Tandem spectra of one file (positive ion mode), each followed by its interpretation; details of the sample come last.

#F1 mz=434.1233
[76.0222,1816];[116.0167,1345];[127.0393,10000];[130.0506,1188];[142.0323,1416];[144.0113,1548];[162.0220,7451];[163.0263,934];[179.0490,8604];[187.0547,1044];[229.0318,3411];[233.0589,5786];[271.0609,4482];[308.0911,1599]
Likely formula C16H23N3O9S ([M+H]+, ion C16H24N3O9S+). Likely class: Carboxylic acids and derivatives. Confidence 0.95. It comes off at 32 s.
Fragment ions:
- 76.0222: C2H6NS+
- 116.0167: C4H6NOS+
- 127.0393: C6H7O3+
- 130.0506: C5H8NO3+
- 142.0323: C6H8NOS+
- 144.0113: C5H6NO2S+
- 162.0220: C5H8NO3S+
- 229.0318: C13H9O2S+
- 271.0609: C15H11O5+
- 308.0911: C10H18N3O6S+

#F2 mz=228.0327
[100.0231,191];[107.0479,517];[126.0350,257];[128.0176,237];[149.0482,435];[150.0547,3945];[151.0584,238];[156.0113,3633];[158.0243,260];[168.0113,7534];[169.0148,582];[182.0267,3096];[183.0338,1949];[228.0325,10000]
Likely formula C9H9NO4S ([M+H]+, ion C9H10NO4S+). Likely class: Benzothiazines. Confidence 0.96. It comes off at 33 s.
Chance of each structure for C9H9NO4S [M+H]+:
- O=C(O)C1CSc2cc(O)c(O)cc2N1 (in silico): 18%
- O=C(O)C1CSc2c(O)ccc(O)c2N1 (in silico): 3%
- something else: 79%
Fragment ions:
- 150.0547: C8H8NO2+ (loss of CH2O2S)
- 156.0113: C6H6NO2S+ (loss of C3H4O2)
- 168.0113: C7H6NO2S+ (loss of C2H4O2)
- 182.0267: C8H8NO2S+ (loss of CH2O2)
- 228.0325: C9H10NO4S+ (precursor)

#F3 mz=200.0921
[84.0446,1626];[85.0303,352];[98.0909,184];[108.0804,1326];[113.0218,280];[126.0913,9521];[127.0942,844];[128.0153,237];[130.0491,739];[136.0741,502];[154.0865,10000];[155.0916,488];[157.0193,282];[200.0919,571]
Composition C9H14NO4+; not identified further. Confidence 1.00. It comes off at 36 s.
Fragment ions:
- 84.0446: C4H6NO+
- 108.0804: C7H10N+ (loss of C2H4O4)
- 126.0913: C7H12NO+ (loss of C2H2O3)
- 130.0491: C5H8NO3+ (loss of C4H6O)
- 154.0865: C8H12NO2+ (loss of CH2O2)
- 200.0919: C9H14NO4+ (precursor)

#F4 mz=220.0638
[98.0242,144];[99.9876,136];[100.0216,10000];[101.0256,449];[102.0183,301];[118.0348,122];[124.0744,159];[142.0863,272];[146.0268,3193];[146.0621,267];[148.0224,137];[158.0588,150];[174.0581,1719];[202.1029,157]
Likely formula C8H13NO4S ([M+H]+, ion C8H14NO4S+). Likely class: Carboxylic acids and derivatives. Confidence 0.99. It comes off at 36 s.
Chance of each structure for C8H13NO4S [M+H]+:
- 5-ethoxycarbonylthiomorpholine-3-carboxylic acid, CCOC(=O)C1CSCC(C(=O)O)N1: 18%
- something else: 82%
Fragment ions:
- 100.0216: C4H6NS+
- 146.0268: C5H8NO2S+ (loss of C3H6O2)
- 174.0581: C7H12NO2S+ (loss of CH2O2)

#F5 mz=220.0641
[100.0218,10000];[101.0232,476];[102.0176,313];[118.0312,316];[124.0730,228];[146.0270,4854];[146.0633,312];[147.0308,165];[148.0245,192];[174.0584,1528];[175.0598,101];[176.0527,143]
Likely formula C8H13NO4S ([M+H]+, ion C8H14NO4S+). Likely class: Carboxylic acids and derivatives. Confidence 0.99. It comes off at 38 s.
Chance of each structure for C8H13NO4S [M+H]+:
- 5-ethoxycarbonylthiomorpholine-3-carboxylic acid, CCOC(=O)C1CSCC(C(=O)O)N1: 18%
- something else: 82%
Fragment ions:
- 100.0218: C4H6NS+
- 146.0270: C5H8NO2S+ (loss of C3H6O2)
- 174.0584: C7H12NO2S+ (loss of CH2O2)

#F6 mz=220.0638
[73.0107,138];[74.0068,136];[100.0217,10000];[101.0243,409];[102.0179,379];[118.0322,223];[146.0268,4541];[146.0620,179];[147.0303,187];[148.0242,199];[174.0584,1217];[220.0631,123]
Likely formula C8H13NO4S ([M+H]+, ion C8H14NO4S+). Likely class: Carboxylic acids and derivatives. Confidence 0.99. It comes off at 41 s.
Chance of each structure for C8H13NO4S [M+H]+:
- 5-ethoxycarbonylthiomorpholine-3-carboxylic acid, CCOC(=O)C1CSCC(C(=O)O)N1: 18%
- something else: 82%
Fragment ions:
- 100.0217: C4H6NS+
- 146.0268: C5H8NO2S+ (loss of C3H6O2)
- 174.0584: C7H12NO2S+ (loss of CH2O2)
- 220.0631: C8H14NO4S+ (precursor)

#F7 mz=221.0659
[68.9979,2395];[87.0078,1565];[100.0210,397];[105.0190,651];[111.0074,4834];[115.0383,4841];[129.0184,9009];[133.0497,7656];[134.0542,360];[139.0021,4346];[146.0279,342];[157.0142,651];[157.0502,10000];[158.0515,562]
Likely formula C8H12O7 ([M+H]+, ion C8H13O7+). Confidence 1.00. It comes off at 48 s.
Chance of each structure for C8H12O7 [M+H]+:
- 2-(2-ethoxy-2-oxoethyl)-2-hydroxybutanedioic acid, CCOC(=O)CC(O)(CC(=O)O)C(=O)O: 12%
- something else: 88%
Fragment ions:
- 68.9979: C3HO2+
- 87.0078: C3H3O3+
- 105.0190: C3H5O4+
- 111.0074: C5H3O3+
- 115.0383: C5H7O3+
- 129.0184: C5H5O4+ (loss of C3H8O3)
- 133.0497: C5H9O4+ (loss of C3H4O3)
- 157.0142: C6H5O5+ (loss of C2H8O2)
- 157.0502: C7H9O4+ (loss of CH2O2 + H2O)

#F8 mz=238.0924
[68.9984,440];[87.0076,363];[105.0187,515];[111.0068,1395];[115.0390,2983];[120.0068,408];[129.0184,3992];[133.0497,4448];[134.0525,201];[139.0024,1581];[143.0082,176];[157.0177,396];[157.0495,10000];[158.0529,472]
Likely formula C8H12O7 ([M+NH4]+, ion C8H16NO7+). Likely class: Carboxylic acids and derivatives. Confidence 0.97. It comes off at 48 s.
Chance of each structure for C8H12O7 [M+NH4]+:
- 2-(2-ethoxy-2-oxoethyl)-2-hydroxybutanedioic acid, CCOC(=O)CC(O)(CC(=O)O)C(=O)O: 24%
- 3-ethoxycarbonyl-3-hydroxypentanedioic acid, CCOC(=O)C(O)(CC(=O)O)CC(=O)O: 6%
- something else: 70%
Fragment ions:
- 105.0187: C3H5O4+
- 111.0068: C5H3O3+
- 115.0390: C5H7O3+
- 129.0184: C5H5O4+
- 133.0497: C5H9O4+
- 157.0495: C7H9O4+ (loss of CH7NO3)

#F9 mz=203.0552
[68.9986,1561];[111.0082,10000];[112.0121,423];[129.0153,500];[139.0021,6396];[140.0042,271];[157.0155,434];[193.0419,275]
Likely formula C8H10O6 ([M+H]+, ion C8H11O6+). Likely class: Carboxylic acids and derivatives. Confidence 0.90. It comes off at 51 s.
Chance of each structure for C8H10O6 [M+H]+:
- Ethyl aconitate, CCOC(=O)C=C(CC(=O)O)C(=O)O: 30%
- 3-ethoxycarbonylpent-2-enedioic acid, CCOC(=O)C(=CC(=O)O)CC(=O)O: 22%
- 2-(3-ethoxy-3-oxopropylidene)propanedioic acid, CCOC(=O)CC=C(C(=O)O)C(=O)O: 5%
- something else: 43%
Fragment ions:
- 111.0082: C5H3O3+ (loss of C3H8O3)

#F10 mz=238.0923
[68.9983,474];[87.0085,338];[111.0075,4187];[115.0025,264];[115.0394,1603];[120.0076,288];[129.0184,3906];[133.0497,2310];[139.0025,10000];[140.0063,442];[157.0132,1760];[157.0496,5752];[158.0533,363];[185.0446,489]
Likely formula C8H12O7 ([M+NH4]+, ion C8H16NO7+). Likely class: Carboxylic acids and derivatives. Confidence 1.00. It comes off at 53 s.
Chance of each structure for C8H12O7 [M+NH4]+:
- 2-(2-ethoxy-2-oxoethyl)-2-hydroxybutanedioic acid, CCOC(=O)CC(O)(CC(=O)O)C(=O)O: 24%
- 3-ethoxycarbonyl-3-hydroxypentanedioic acid, CCOC(=O)C(O)(CC(=O)O)CC(=O)O: 6%
- something else: 70%
Fragment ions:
- 111.0075: C5H3O3+
- 115.0394: C5H7O3+
- 129.0184: C5H5O4+
- 133.0497: C5H9O4+
- 157.0132: C6H5O5+ (loss of C2H11NO2)
- 157.0496: C7H9O4+ (loss of CH7NO3)
- 185.0446: C8H9O5+ (loss of 2 H2O + NH3)

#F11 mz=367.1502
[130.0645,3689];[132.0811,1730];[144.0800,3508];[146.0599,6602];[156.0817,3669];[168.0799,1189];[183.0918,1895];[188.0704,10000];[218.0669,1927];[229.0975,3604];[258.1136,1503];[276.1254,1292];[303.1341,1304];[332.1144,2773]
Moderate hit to 1-beta-D-Glucopyranosyl-L-tryptophan, OC(=O)C(N)Cc1cn(C2OC(CO)C(O)C(O)C2O)c2ccccc12; C17H22N2O7 as [M+H]+. The formula is firmer than the structure. Belongs to Nucleosides, nucleotides, and analogues / Nucleoside and nucleotide analogues. It comes off at 53 s.
Fragment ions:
- 130.0645: C9H8N+
- 132.0811: C9H10N+
- 144.0800: C10H10N+
- 146.0599: C9H8NO+
- 156.0817: C11H10N+
- 168.0799: C12H10N+
- 183.0918: C12H11N2+
- 188.0704: C11H10NO2+
- 218.0669: C8H12NO6+
- 229.0975: C13H13N2O2+
- 258.1136: C15H16NO3+
- 303.1341: C16H19N2O4+ (loss of CH2O2 + H2O)
- 332.1144: C17H18NO6+ (loss of H2O + NH3)

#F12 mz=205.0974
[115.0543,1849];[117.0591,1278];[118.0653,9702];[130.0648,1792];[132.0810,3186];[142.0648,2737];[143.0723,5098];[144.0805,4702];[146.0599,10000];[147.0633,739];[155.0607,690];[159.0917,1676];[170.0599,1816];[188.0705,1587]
Tryptophan, C11H12N2O2, [M+H]+, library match (level 2). SMILES NC(Cc1c[nH]c2ccccc12)C(=O)O. Class: Organoheterocyclic compounds / Indoles and derivatives. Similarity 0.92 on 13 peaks. It comes off at 54 s.
Fragment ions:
- 115.0543: C9H7+ (loss of C2H6N2O2)
- 118.0653: C8H8N+ (loss of C3H5NO2)
- 130.0648: C9H8N+ indolylmethyl (quinolinium)
- 132.0810: C9H10N+ (loss of C2H3NO2)
- 142.0648: C10H8N+ (loss of CH5NO2)
- 143.0723: C10H9N+•
- 144.0805: C10H10N+ (loss of CH3NO2)
- 146.0599: C9H8NO+ (loss of C2H5NO)
- 159.0917: C10H11N2+ tryptophan immonium
- 170.0599: C11H8NO+ (loss of H2O + NH3)
- 188.0705: C11H10NO2+ (loss of NH3)

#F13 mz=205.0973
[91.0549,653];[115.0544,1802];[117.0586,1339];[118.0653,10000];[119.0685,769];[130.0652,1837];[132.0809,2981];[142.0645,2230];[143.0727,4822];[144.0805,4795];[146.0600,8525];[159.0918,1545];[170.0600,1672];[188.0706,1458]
[M+H]+ of Tryptophan (C11H12N2O2); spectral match. NC(Cc1c[nH]c2ccccc12)C(=O)O. Belongs to Organoheterocyclic compounds / Indoles and derivatives. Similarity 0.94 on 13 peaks. It comes off at 57 s.
Fragment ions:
- 91.0549: C7H7+
- 115.0544: C9H7+ (loss of C2H6N2O2)
- 118.0653: C8H8N+ (loss of C3H5NO2)
- 130.0652: C9H8N+ indolylmethyl (quinolinium)
- 132.0809: C9H10N+ (loss of C2H3NO2)
- 142.0645: C10H8N+ (loss of CH5NO2)
- 143.0727: C10H9N+•
- 144.0805: C10H10N+ (loss of CH3NO2)
- 146.0600: C9H8NO+ (loss of C2H5NO)
- 159.0918: C10H11N2+ tryptophan immonium
- 170.0600: C11H8NO+ (loss of H2O + NH3)
- 188.0706: C11H10NO2+ (loss of NH3)

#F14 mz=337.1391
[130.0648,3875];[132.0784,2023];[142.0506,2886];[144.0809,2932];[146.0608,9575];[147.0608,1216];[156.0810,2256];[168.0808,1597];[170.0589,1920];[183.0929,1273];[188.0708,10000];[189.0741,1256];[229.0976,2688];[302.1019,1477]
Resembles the [M+H]+ spectrum of 1-beta-D-Glucopyranosyl-L-tryptophan (NC(Cc1cn(C2OC(CO)C(O)C(O)C2O)c2ccccc12)C(=O)O, m/z 367.1500); the precursor differs by -CH2O. (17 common, 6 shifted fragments) Formula C16H20N2O6, [M+H]+. The formula is firmer than the structure. It comes off at 57 s.
Fragment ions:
- 130.0648: C9H8N+
- 142.0506: C6H8NO3+
- 144.0809: C10H10N+
- 146.0608: C9H8NO+
- 156.0810: C11H10N+
- 168.0808: C12H10N+
- 188.0708: C11H10NO2+
- 229.0976: C13H13N2O2+
- 302.1019: C16H16NO5+ (loss of H2O + NH3)

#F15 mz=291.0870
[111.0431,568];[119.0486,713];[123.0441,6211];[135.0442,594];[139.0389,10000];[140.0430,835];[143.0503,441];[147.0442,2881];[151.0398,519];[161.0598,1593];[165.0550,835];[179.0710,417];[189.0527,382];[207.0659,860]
C15H14O6, seen as [M+H]+. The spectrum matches epicatechin, Oc1cc(O)c2c(c1)OC(c1ccc(O)c(O)c1)C(O)C2 (MSI level 2). The isomer 3`,4,4`,5,7-Pentahydroxyflavan (Oc1cc(O)c2c(c1)OC(c1ccc(O)c(O)c1)CC2O) fits about as well. It comes off at 96 s.
Fragment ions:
- 119.0486: C8H7O+
- 123.0441: C7H7O2+
- 135.0442: C8H7O2+
- 139.0389: C7H7O3+
- 147.0442: C9H7O2+
- 151.0398: C8H7O3+
- 161.0598: C10H9O2+
- 165.0550: C9H9O3+
- 179.0710: C10H11O3+
- 207.0659: C11H11O4+ (loss of C4H4O2)

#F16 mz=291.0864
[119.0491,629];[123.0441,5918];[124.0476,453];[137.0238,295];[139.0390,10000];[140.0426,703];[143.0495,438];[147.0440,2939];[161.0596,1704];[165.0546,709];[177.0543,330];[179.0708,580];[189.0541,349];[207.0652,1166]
epicatechin, C15H14O6, [M+H]+, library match (level 2). SMILES Oc1cc(O)c2c(c1)OC(c1ccc(O)c(O)c1)C(O)C2 Ambiguous: 3`,4,4`,5,7-Pentahydroxyflavan (Oc1cc(O)c2c(c1)OC(c1ccc(O)c(O)c1)CC2O) fits too. It comes off at 101 s.
Fragment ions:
- 119.0491: C8H7O+
- 123.0441: C7H7O2+
- 137.0238: C7H5O3+
- 139.0390: C7H7O3+
- 143.0495: C10H7O+
- 147.0440: C9H7O2+
- 161.0596: C10H9O2+
- 165.0546: C9H9O3+
- 177.0543: C10H9O3+
- 179.0708: C10H11O3+
- 189.0541: C11H9O3+
- 207.0652: C11H11O4+ (loss of C4H4O2)

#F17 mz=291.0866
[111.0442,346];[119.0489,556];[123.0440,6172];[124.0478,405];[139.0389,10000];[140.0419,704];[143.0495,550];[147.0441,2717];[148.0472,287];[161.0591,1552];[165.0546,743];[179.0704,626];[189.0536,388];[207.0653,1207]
[M+H]+, C15H14O6, Oc1cc(O)c2c(c1)OC(c1ccc(O)c(O)c1)C(O)C2, epicatechin [level 2] The spectrum does not separate it from 3`,4,4`,5,7-Pentahydroxyflavan (Oc1cc(O)c2c(c1)OC(c1ccc(O)c(O)c1)CC2O). Belongs to Phenylpropanoids and polyketides / Flavonoids. It comes off at 103 s.
Fragment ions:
- 111.0442: C6H7O2+
- 119.0489: C8H7O+
- 123.0440: C7H7O2+
- 139.0389: C7H7O3+
- 143.0495: C10H7O+
- 147.0441: C9H7O2+
- 161.0591: C10H9O2+
- 165.0546: C9H9O3+
- 179.0704: C10H11O3+
- 207.0653: C11H11O4+ (loss of C4H4O2)

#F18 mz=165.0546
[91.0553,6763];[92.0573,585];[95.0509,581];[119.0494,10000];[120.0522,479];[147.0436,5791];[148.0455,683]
Composition C9H9O3+; not identified further. Likely class: Cinnamic acids and derivatives. Confidence 1.00. It comes off at 119 s.
Fragment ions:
- 119.0494: C8H7O+ (loss of CH2O2)
- 147.0436: C9H7O2+ (loss of H2O)

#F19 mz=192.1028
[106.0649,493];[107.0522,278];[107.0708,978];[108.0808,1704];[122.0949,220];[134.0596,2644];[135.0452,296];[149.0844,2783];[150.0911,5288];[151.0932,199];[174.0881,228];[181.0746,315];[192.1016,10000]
Composition C11H14NO2+; not identified further. Likely class: Pyridines and derivatives. Confidence 1.00. It comes off at 162 s.
Fragment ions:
- 106.0649: C7H8N+ (loss of C4H6O2)
- 108.0808: C7H10N+ (loss of C4H4O2)
- 134.0596: C8H8NO+ (loss of C3H6O)
- 149.0844: C9H11NO+•
- 150.0911: C9H12NO+ (loss of C2H2O)
- 192.1016: C11H14NO2+ (precursor)

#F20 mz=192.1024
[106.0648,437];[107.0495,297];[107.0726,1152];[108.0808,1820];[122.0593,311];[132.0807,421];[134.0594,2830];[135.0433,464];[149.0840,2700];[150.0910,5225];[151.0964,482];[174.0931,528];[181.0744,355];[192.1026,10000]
Composition C11H14NO2+; not identified further. Likely class: Pyridines and derivatives. Confidence 1.00. It comes off at 165 s.
Fragment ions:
- 106.0648: C7H8N+ (loss of C4H6O2)
- 107.0495: C7H7O+ (loss of C4H7NO)
- 107.0726: C7H9N+•
- 108.0808: C7H10N+ (loss of C4H4O2)
- 122.0593: C7H8NO+ (loss of C4H6O)
- 132.0807: C9H10N+ (loss of C2H4O2)
- 134.0594: C8H8NO+ (loss of C3H6O)
- 135.0433: C8H7O2+ (loss of C3H7N)
- 149.0840: C9H11NO+•
- 150.0910: C9H12NO+ (loss of C2H2O)
- 192.1026: C11H14NO2+ (precursor)

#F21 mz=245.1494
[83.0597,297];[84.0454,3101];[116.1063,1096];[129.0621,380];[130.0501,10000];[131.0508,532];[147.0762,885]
Level 2: C11H20N2O4 | [M+H]+ | CCCCCC(=O)NC(CCC(N)=O)C(=O)O. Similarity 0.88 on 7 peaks. It comes off at 182 s.
Fragment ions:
- 83.0597: C4H7N2+
- 84.0454: C4H6NO+
- 116.1063: C6H14NO+
- 130.0501: C5H8NO3+
- 147.0762: C5H11N2O3+ (loss of C6H10O)

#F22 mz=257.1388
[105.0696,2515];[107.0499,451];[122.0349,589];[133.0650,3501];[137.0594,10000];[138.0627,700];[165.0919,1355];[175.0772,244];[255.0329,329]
Likely formula C13H20O5 ([M+H]+, ion C13H21O5+). Confidence 0.99. It comes off at 182 s.
Chance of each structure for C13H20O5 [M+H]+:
- 2-[4-(3-Hydroxypropyl)-2-methoxyphenoxy]-1,3-propanediol, COc1cc(CCCO)ccc1OC(CO)CO: 50%
- something else: 50%
Fragment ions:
- 105.0696: C8H9+
- 107.0499: C7H7O+
- 133.0650: C9H9O+
- 137.0594: C8H9O2+
- 165.0919: C10H13O2+ (loss of C3H8O3)

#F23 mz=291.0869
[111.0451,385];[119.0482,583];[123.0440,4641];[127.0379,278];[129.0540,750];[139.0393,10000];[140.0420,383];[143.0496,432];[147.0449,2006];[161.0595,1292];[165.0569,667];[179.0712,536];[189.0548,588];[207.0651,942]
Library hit: epicatechin; C15H14O6; [M+H]+; Oc1cc(O)c2c(c1)OC(c1ccc(O)c(O)c1)C(O)C2. Ambiguous: 3`,4,4`,5,7-Pentahydroxyflavan (Oc1cc(O)c2c(c1)OC(c1ccc(O)c(O)c1)CC2O) fits too. Class: Flavonoids. It comes off at 185 s.
Fragment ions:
- 111.0451: C6H7O2+
- 123.0440: C7H7O2+
- 139.0393: C7H7O3+
- 143.0496: C10H7O+
- 147.0449: C9H7O2+
- 161.0595: C10H9O2+
- 179.0712: C10H11O3+
- 189.0548: C11H9O3+
- 207.0651: C11H11O4+ (loss of C4H4O2)

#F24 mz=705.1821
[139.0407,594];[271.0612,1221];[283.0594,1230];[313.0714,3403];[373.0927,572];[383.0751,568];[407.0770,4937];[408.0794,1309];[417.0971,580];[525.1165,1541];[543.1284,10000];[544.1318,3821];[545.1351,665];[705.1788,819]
Composition C36H33O15+; not identified further. Confidence 0.94. It comes off at 186 s.
Chance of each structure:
- OCC1OC(Oc2cc3c(O)cc(O)c(C4c5c(O)cc(O)cc5OC(c5ccc(O)cc5)C4O)c3[o+]c2-c2ccc(O)cc2)C(O)C(O)C1O as [M]+: 30%
- Diinsinin, O=C1CC(c2ccc(O)cc2)Oc2c1c(O)cc1c2C2CC(c3ccc(O)c(O)c3)(Oc3cc(OC4OC(CO)C(O)C(O)C4O)cc(O)c32)O1 as [M+H]+: 3%
- something else: 67%
Fragment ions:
- 271.0612: C15H11O5+
- 283.0594: C16H11O5+
- 313.0714: C17H13O6+
- 373.0927: C19H17O8+
- 383.0751: C20H15O8+
- 407.0770: C22H15O8+
- 417.0971: C24H17O7+
- 525.1165: C30H21O9+
- 543.1284: C30H23O10+
- 705.1788: C36H33O15+ (precursor)

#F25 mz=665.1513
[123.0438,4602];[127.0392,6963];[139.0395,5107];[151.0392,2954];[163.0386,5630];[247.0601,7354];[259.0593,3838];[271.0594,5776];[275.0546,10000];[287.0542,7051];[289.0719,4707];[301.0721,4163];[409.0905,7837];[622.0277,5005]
Likely formula C33H28O15 ([M+H]+, ion C33H29O15+). Confidence 0.94. It comes off at 203 s.
Chance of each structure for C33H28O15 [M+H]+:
- O=C(O)CC(=O)OC1Cc2c(O)cc(O)c(C3c4c(O)cc(O)cc4OC(c4ccc(O)c(O)c4)C3O)c2OC1c1ccc(O)c(O)c1 (in silico): 10%
- something else: 90%
Fragment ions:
- 123.0438: C7H7O2+
- 127.0392: C6H7O3+
- 139.0395: C7H7O3+
- 151.0392: C8H7O3+
- 163.0386: C9H7O3+
- 247.0601: C13H11O5+
- 259.0593: C14H11O5+
- 271.0594: C15H11O5+
- 275.0546: C14H11O6+
- 287.0542: C15H11O6+
- 289.0719: C15H13O6+
- 301.0721: C16H13O6+
- 409.0905: C22H17O8+

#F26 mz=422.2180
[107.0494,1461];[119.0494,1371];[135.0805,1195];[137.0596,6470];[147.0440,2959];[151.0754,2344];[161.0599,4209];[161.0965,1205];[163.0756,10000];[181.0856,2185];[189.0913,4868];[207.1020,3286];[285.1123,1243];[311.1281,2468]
Likely formula C22H28O7 ([M+NH4]+, ion C22H32NO7+). Confidence 0.98. It comes off at 207 s.
Fragment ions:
- 107.0494: C7H7O+
- 119.0494: C8H7O+
- 135.0805: C9H11O+
- 137.0596: C8H9O2+
- 147.0440: C9H7O2+
- 151.0754: C9H11O2+
- 161.0599: C10H9O2+
- 161.0965: C11H13O+
- 163.0756: C10H11O2+
- 181.0856: C10H13O3+
- 189.0913: C12H13O2+
- 207.1020: C12H15O3+
- 311.1281: C19H19O4+

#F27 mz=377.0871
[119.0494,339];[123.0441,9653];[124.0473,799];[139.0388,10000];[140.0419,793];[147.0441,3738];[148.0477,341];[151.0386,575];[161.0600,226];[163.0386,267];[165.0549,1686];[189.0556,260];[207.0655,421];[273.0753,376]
Likely formula C18H16O9 ([M+H]+, ion C18H17O9+). Likely class: Flavonoids. Confidence 0.99. It comes off at 214 s.
Chance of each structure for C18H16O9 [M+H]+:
- O=C(O)CC(=O)OC1Cc2c(O)cc(O)cc2OC1c1ccc(O)c(O)c1 (in silico): 18%
- something else: 82%
Fragment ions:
- 123.0441: C7H7O2+
- 139.0388: C7H7O3+
- 147.0441: C9H7O2+
- 151.0386: C8H7O3+
- 165.0549: C9H9O3+
- 207.0655: C11H11O4+

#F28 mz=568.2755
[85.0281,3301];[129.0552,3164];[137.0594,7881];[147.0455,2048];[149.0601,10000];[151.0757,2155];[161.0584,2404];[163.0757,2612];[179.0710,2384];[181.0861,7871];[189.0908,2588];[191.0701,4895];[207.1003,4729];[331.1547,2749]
Likely formula C28H38O11 ([M+NH4]+, ion C28H42NO11+). Confidence 0.95. It comes off at 220 s.
Fragment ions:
- 85.0281: C4H5O2+
- 129.0552: C6H9O3+
- 137.0594: C8H9O2+
- 149.0601: C9H9O2+
- 151.0757: C9H11O2+
- 163.0757: C10H11O2+
- 179.0710: C10H11O3+
- 181.0861: C10H13O3+
- 189.0908: C12H13O2+
- 191.0701: C11H11O3+
- 331.1547: C19H23O5+

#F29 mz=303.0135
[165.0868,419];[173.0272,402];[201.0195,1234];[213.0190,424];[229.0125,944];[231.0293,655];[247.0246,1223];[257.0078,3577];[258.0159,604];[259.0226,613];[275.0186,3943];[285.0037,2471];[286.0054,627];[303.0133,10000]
Ellagic acid, C14H6O8, [M+H]+, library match (level 2). SMILES O=c1oc2c(O)c(O)cc3c(=O)oc4c(O)c(O)cc1c4c23. Compound class: Phenylpropanoids and polyketides / Tannins. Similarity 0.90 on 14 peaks. It comes off at 221 s.
Fragment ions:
- 231.0293: C12H7O5+ (loss of C2O3)
- 247.0246: C12H7O6+ (loss of C2O2)
- 275.0186: C13H7O7+ (loss of CO)
- 303.0133: C14H7O8+ (precursor)

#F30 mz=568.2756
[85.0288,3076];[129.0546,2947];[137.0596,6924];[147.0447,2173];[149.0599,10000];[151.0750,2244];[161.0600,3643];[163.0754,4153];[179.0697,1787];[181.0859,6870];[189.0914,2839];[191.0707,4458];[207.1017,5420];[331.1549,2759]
Likely formula C28H38O11 ([M+NH4]+, ion C28H42NO11+). Confidence 0.96. It comes off at 227 s.
Fragment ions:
- 85.0288: C4H5O2+
- 129.0546: C6H9O3+
- 137.0596: C8H9O2+
- 147.0447: C9H7O2+
- 149.0599: C9H9O2+
- 151.0750: C9H11O2+
- 161.0600: C10H9O2+
- 163.0754: C10H11O2+
- 179.0697: C10H11O3+
- 181.0859: C10H13O3+
- 189.0914: C12H13O2+
- 191.0707: C11H11O3+
- 207.1017: C12H15O3+
- 331.1549: C19H23O5+

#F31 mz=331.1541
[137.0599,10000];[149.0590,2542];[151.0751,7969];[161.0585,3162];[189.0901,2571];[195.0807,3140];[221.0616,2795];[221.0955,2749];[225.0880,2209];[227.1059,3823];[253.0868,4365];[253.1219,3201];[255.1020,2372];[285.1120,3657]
Composition C19H23O5+; not identified further. Confidence 1.00. It comes off at 240 s.
Fragment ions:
- 137.0599: C8H9O2+
- 149.0590: C9H9O2+
- 151.0751: C9H11O2+
- 189.0901: C12H13O2+
- 195.0807: C14H11O+
- 221.0955: C16H13O+
- 227.1059: C15H15O2+
- 253.0868: C16H13O3+ (loss of C3H10O2)
- 253.1219: C17H17O2+ (loss of C2H6O3)
- 255.1020: C16H15O3+ (loss of C3H8O2)
- 285.1120: C17H17O4+ (loss of C2H6O)

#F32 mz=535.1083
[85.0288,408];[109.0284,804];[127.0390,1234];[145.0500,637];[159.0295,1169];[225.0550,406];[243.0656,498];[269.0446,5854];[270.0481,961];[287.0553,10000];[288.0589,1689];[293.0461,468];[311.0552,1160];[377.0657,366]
Likely formula C24H22O14 ([M+H]+, ion C24H23O14+). Confidence 0.97. It comes off at 246 s.
Fragment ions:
- 85.0288: C4H5O2+
- 109.0284: C6H5O2+
- 127.0390: C6H7O3+
- 145.0500: C6H9O4+
- 159.0295: C6H7O5+
- 225.0550: C14H9O3+
- 243.0656: C14H11O4+
- 269.0446: C15H9O5+
- 287.0553: C15H11O6+
- 311.0552: C17H11O6+

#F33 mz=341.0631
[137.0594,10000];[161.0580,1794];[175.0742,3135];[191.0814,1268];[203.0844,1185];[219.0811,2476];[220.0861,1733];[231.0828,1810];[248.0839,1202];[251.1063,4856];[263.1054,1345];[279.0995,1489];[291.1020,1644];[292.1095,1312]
Unassigned. It comes off at 261 s.

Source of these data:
Source given for the study: food metagenome
Acquired on: maXis
Sample: method: dilution 1x; material: strawberry
Project: GFOP - subsets - Qemistree
Repository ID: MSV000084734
